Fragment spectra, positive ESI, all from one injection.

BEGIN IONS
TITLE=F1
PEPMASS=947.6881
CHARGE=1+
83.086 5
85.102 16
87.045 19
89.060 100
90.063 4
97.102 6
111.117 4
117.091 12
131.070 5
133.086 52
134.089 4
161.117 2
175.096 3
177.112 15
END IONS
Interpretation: Ion formula C48H99O17+; adduct and structure open. Another ion of the same compound would help confirm this. (p = 0.94). Observed at 5.9 min.
Fragment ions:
- 83.086: C6H11+
- 85.102: C6H13+
- 87.045: C4H7O2+
- 89.060: C4H9O2+
- 97.102: C7H13+
- 117.091: C6H13O2+
- 131.070: C6H11O3+

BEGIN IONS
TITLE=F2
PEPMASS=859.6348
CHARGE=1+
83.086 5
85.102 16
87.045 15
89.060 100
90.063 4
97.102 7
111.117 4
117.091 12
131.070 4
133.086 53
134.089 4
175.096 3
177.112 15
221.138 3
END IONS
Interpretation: Ion formula C44H91O15+; adduct and structure open. Another ion of the same compound would help confirm this. (p = 0.94). Observed at 5.9 min.
Fragment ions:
- 83.086: C6H11+
- 85.102: C6H13+
- 87.045: C4H7O2+
- 89.060: C4H9O2+
- 97.102: C7H13+
- 117.091: C6H13O2+
- 131.070: C6H11O3+

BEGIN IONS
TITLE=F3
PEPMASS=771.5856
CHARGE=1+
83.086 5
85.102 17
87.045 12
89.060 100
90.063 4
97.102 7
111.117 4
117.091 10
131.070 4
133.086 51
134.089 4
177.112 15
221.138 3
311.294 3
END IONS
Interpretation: Ion formula C40H83O13+; adduct and structure open. (p = 0.99). Observed at 6.0 min.
Fragment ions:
- 83.086: C6H11+
- 85.102: C6H13+
- 87.045: C4H7O2+
- 89.060: C4H9O2+
- 97.102: C7H13+
- 111.117: C8H15+
- 117.091: C6H13O2+

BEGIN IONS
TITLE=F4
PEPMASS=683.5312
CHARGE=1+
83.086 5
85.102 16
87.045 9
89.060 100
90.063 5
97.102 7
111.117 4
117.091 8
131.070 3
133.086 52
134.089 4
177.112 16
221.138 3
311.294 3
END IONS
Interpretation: Ion formula C36H75O11+; adduct and structure open. (p = 0.96). Observed at 6.0 min.
Fragment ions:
- 83.086: C6H11+
- 85.102: C6H13+
- 87.045: C4H7O2+
- 89.060: C4H9O2+
- 97.102: C7H13+
- 111.117: C8H15+
- 117.091: C6H13O2+

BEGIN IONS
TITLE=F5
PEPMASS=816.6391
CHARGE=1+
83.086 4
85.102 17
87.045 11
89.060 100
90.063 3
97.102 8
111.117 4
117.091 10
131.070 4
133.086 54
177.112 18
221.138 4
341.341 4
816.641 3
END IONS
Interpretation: C42H90NO13+; most likely C42H86O13 as [M+NH4]+. No structure assigned. (p = 0.97). Observed at 6.3 min.
Ranked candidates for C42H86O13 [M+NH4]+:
- CCCCCCCCCCCCCCCCCCOCCOCCOCCOCCOCCOCCOCCOCCOCCOCCOCCOCCO (30%)
- something else (70%)
Fragment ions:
- 83.086: C6H11+
- 85.102: C6H13+
- 87.045: C4H7O2+
- 89.060: C4H9O2+
- 97.102: C7H13+
- 117.091: C6H13O2+
- 816.641: C42H90NO13+ precursor

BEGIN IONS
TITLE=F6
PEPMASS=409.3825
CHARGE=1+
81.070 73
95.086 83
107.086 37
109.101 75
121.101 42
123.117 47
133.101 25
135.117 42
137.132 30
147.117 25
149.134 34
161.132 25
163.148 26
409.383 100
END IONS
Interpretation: Ion formula C30H49+; adduct and structure open. (p = 1.00). Observed at 6.6 min.
Fragment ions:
- 81.070: C6H9+
- 95.086: C7H11+
- 107.086: C8H11+
- 109.101: C8H13+
- 121.101: C9H13+
- 123.117: C9H15+
- 135.117: C10H15+
- 137.132: C10H17+
- 147.117: C11H15+
- 161.132: C12H17+
- 163.148: C12H19+
- 409.383: C30H49+ precursor

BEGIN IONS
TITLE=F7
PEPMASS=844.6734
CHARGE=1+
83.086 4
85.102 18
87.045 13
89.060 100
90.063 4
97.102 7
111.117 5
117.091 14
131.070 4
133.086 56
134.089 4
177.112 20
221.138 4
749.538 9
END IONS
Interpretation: C44H94NO13+; most likely C44H90O13 as [M+NH4]+. No structure assigned. (p = 0.92). Observed at 6.7 min.
Ranked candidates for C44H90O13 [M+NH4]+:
- CCCCCCCCCCCCCCOCC(C)OCC(C)OCC(C)OCC(C)OCC(C)OCC(C)OCCOCCOCCOCCOCCOCCO (11%)
- something else (89%)
Fragment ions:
- 83.086: C6H11+
- 85.102: C6H13+
- 87.045: C4H7O2+
- 97.102: C7H13+
- 111.117: C8H15+
- 117.091: C6H13O2+
- 131.070: C6H11O3+

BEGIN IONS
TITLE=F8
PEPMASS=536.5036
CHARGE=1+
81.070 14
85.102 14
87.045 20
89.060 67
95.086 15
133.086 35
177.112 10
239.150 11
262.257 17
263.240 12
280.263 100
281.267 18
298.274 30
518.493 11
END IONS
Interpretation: Ion formula C34H66NO3+; adduct and structure open. (p = 0.93). Observed at 6.7 min.
Fragment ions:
- 81.070: C6H9+
- 85.102: C6H13+
- 87.045: C4H7O2+
- 95.086: C7H11+
- 280.263: C18H34NO+
- 298.274: C18H36NO2+
- 518.493: C34H64NO2+

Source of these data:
Source given for the study: Homo sapiens
Acquired on: Q Exactive
Preparation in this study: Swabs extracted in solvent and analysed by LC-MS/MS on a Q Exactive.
Material: car surface swab
Area: driver
Data set: MS Group 3 through 3
Keywords: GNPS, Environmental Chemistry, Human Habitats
